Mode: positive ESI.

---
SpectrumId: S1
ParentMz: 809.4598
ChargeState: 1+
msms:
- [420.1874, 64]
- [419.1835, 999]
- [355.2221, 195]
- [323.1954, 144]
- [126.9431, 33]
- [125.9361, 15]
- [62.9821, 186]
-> Not annotated. Eluted at 5.4 min.

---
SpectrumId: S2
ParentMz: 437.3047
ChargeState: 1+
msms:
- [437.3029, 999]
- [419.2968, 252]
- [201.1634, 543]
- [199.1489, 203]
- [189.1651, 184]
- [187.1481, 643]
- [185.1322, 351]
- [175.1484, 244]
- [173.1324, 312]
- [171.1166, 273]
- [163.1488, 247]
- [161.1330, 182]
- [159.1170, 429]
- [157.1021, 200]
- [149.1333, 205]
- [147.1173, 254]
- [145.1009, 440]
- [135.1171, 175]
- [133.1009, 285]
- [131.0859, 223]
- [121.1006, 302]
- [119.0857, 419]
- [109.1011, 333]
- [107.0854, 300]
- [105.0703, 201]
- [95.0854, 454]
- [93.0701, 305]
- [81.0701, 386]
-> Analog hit: enoxolone | CC1(C(=O)O)CCC2(C)CCC3(C)C(=CC(=O)C4C5(C)CCC(O)C(C)(C)C5CCC43C)C2C1 | [M+H-H2O]+ | delta -16.0313 | -CH4. That gives C29H41O3+. Treat the relationship as a lead only. Eluted at 5.4 min.
Fragment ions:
- 81.0701 C6H9+
- 93.0701 C7H9+
- 95.0854 C7H11+
- 105.0703 C8H9+
- 107.0854 C8H11+
- 109.1011 C8H13+
- 119.0857 C9H11+
- 121.1006 C9H13+
- 131.0859 C10H11+
- 133.1009 C10H13+
- 135.1171 C10H15+
- 145.1009 C11H13+
- 147.1173 C11H15+
- 149.1333 C11H17+
- 157.1021 C12H13+
- 159.1170 C12H15+
- 161.1330 C12H17+
- 163.1488 C12H19+
- 171.1166 C13H15+
- 173.1324 C13H17+
- 175.1484 C13H19+
- 185.1322 C14H17+
- 187.1481 C14H19+
- 199.1489 C15H19+
- 201.1634 C15H21+
- 437.3029 precursor

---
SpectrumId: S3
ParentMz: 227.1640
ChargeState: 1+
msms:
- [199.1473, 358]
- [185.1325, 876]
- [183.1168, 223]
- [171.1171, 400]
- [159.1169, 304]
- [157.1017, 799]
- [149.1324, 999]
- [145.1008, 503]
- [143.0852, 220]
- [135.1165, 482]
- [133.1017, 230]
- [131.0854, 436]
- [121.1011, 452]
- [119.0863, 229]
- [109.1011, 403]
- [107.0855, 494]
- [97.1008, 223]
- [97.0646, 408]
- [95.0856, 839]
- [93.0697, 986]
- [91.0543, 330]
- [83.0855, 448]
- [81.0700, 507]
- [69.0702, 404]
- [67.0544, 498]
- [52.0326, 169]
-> Ion formula C13H23O3+; adduct and structure open. Eluted at 5.4 min.
Fragment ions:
- 67.0544 C5H7+
- 69.0702 C5H9+
- 81.0700 C6H9+
- 83.0855 C6H11+
- 91.0543 C7H7+
- 93.0697 C7H9+
- 95.0856 C7H11+
- 97.0646 C6H9O+
- 97.1008 C7H13+
- 107.0855 C8H11+
- 109.1011 C8H13+
- 119.0863 C9H11+
- 121.1011 C9H13+
- 131.0854 C10H11+
- 133.1017 C10H13+
- 135.1165 C10H15+
- 143.0852 C11H11+
- 145.1008 C11H13+
- 149.1324 C11H17+
- 157.1017 C12H13+
- 159.1169 C12H15+

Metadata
Source: Mus musculus
MS platform: Q Exactive
This injection: strain: C57BL/6N; method: C18 reverse phase, positive mode, Q Exactive; time: post stress; treatment: MV; extract: methanol-water (1:1); sleep: ad libitum; material: stool; latitude and longitude as deposited: 42.06 N, 87.67 W
Project: ONR Primary - Stool
